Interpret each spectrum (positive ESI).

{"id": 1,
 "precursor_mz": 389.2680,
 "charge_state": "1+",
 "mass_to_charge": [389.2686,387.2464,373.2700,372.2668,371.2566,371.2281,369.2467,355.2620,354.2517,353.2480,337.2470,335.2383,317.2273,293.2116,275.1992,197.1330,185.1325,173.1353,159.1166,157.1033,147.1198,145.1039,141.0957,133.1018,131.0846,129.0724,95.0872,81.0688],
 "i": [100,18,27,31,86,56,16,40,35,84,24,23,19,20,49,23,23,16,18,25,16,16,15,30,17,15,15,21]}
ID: Composition C24H37O4+; not identified further. tR 5.5 min.

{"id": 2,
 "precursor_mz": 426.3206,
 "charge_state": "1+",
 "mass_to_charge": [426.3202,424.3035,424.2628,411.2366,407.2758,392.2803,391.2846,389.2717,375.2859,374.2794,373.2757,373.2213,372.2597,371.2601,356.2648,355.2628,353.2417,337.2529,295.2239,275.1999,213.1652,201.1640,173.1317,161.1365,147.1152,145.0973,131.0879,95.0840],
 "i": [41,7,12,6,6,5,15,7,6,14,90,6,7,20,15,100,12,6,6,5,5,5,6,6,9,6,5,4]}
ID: Tentative: cholic acid (C24H40O5, [M+NH4]+), CC(CCC(=O)O)C1CCC2C3C(O)CC4CC(O)CCC4(C)C3CC(O)C12C, or a close isomer. tR 5.3 min.

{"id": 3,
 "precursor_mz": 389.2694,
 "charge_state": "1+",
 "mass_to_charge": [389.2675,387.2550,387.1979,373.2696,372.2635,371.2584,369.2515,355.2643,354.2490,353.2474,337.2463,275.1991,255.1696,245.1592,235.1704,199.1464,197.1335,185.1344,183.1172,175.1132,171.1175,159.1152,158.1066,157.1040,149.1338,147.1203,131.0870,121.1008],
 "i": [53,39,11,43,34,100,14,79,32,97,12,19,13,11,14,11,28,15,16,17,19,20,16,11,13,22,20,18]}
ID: Peaks explained: 371.2584 C24H35O3+, 353.2474 C24H33O2+, 197.1335 C15H17+. Composition C24H37O4+; not identified further. tR 5.4 min.

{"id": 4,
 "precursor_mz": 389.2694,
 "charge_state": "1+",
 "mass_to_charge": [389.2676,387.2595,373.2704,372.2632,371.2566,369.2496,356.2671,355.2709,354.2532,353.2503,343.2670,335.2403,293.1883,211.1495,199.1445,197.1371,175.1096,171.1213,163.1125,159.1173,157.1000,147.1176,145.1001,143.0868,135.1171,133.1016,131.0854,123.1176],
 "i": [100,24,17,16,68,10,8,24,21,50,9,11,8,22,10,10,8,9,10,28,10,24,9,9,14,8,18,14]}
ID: Composition C24H37O4+; not identified further. Likely class: Steroids and steroid derivatives. tR 5.5 min.

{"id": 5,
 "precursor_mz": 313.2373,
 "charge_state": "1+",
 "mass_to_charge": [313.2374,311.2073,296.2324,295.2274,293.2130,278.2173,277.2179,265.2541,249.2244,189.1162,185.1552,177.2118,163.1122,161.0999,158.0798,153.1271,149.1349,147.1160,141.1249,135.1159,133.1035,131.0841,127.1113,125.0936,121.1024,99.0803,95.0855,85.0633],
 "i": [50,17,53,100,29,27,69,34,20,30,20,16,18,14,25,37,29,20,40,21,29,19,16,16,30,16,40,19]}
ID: Assigned ions: 295.2274 C18H31O3+, 277.2179 C18H29O2+. Composition C18H33O4+; not identified further. tR 5.3 min.

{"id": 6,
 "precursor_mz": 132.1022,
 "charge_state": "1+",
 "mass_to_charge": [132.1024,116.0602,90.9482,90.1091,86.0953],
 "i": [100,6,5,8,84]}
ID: Likely formula C6H13NO2 ([M+H]+, ion C6H14NO2+). tR 5.4 min.
Possible structures for C6H13NO2 [M+H]+ (probability): Isoleucine, CCC(C)C(N)C(=O)O: 0.30; Leucine, CC(C)CC(N)C(=O)O: 0.05; other: 0.65

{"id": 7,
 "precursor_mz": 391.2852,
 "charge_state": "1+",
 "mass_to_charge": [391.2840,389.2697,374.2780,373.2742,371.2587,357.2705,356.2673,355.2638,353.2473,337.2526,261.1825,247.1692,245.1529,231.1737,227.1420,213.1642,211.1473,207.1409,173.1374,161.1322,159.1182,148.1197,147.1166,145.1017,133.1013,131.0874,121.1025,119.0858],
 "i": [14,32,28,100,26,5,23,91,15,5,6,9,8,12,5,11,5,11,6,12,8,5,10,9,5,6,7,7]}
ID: Composition C24H39O4+; not identified further. tR 5.6 min.

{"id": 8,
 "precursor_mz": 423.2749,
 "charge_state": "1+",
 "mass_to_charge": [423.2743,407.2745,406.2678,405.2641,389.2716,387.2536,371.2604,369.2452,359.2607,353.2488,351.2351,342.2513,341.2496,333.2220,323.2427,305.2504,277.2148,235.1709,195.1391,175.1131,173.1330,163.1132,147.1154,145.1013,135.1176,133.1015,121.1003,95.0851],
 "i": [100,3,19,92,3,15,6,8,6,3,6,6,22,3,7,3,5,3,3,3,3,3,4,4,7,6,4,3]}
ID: Fragments: 405.2641 C24H37O5+, 341.2496 C23H33O2+. Composition C24H39O6+; not identified further. tR 5.5 min.

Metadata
Sample origin: Mus musculus
Instrument: maXis
Sample: strain: C57Bl/6; antibiotics: none; health: NASH, obesity, CD8KO; treatment: high-fat diet; time: 6 months; method: reverse phase C18, ESI positive, maXis Impact HD; material: feces; extract: ethanol-water (9:1); genotype: Cd8a knockout
Project: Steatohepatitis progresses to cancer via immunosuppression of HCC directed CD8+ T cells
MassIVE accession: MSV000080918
